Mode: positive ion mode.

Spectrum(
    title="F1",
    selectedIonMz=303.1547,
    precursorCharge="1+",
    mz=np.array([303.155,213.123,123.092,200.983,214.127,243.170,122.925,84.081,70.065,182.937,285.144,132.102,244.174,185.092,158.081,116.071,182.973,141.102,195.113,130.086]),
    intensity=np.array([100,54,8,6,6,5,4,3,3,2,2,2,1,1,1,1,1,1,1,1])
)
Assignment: Best formula C13H22N2O6 as [M+H]+; not identified further. Observed at 0.3 min.
Peaks: 70.065 C4H8N+ | 84.081 C5H10N+ | 123.092 C7H11N2+ | 213.123 C10H17N2O3+ (C3H6O3 lost) | 303.155 precursor

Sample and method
Organism: Homo sapiens
MS platform: Q Exactive
Clinical group: schizophrenia
Material: stool
Method: positive mode, Q Exactive
Dataset: Schizophrenia and aging study
Tags: Metabolomics, Stool, LC/MS
